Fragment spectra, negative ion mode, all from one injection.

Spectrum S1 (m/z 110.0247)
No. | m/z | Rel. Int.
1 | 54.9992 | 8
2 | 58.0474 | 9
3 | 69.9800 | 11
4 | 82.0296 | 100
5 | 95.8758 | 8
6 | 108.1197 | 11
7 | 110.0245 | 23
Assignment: C5H4NO2-; most likely C5H5NO2 as [M-H]-. No structure assigned. (p = 0.99).
Assigned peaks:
  110.0245: precursor
  82.0296: C4H4NO-
Chance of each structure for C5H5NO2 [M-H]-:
  0.33 2,3-Dihydroxypyridine, Oc1cccnc1O
  0.05 3,4-dihydroxypyridine, Oc1ccncc1O
  0.62 none of these

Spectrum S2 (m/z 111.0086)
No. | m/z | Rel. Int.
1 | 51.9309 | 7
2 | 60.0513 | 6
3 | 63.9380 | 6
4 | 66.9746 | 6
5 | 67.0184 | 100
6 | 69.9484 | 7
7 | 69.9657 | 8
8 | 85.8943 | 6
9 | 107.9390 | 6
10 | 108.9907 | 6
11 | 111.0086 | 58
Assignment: C5H3O3-; most likely C5H4O3 as [M-H]-. No structure assigned. (p = 0.99).
Assigned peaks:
  111.0086: precursor
  67.0184: C4H3O-
Chance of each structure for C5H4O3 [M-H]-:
  0.30 3-Furoic acid, O=C(O)c1ccoc1
  0.70 none of these

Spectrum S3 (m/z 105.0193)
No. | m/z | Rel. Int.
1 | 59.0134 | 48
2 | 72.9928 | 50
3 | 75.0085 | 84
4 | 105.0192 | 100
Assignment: The ion is C3H5O4-. (p = 1.00).
Assigned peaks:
  105.0192: precursor
  75.0085: C2H3O3-
  72.9928: C2HO3-
  59.0134: C2H3O2-

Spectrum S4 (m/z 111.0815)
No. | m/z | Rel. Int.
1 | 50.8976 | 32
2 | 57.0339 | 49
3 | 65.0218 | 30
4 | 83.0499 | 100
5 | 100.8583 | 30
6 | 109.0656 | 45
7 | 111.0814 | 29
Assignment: C7H11O-; most likely C7H12O as [M-H]-. No structure assigned. (p = 0.90).
Assigned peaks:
  111.0814: precursor
  83.0499: C5H7O-
  57.0339: C3H5O-
Chance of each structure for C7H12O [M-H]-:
  0.11 1-methylspiro[2.3]hexan-2-ol, CC1C(O)C12CCC2
  0.04 1-(1-methylcyclobutyl)ethenol, C=C(O)C1(C)CCC1
  0.85 none of these

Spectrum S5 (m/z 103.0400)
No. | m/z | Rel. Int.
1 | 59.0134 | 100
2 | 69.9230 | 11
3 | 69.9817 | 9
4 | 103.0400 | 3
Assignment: C4H7O3-; most likely C4H8O3 as [M-H]-. No structure assigned. (p = 0.98).
Assigned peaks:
  103.0400: precursor
  59.0134: C2H3O2-
Chance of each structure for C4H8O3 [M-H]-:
  0.27 3-hydroxybutyric acid, CC(O)CC(=O)O
  0.04 but-3-ene-2,2,3-triol, C=C(O)C(C)(O)O
  0.69 none of these
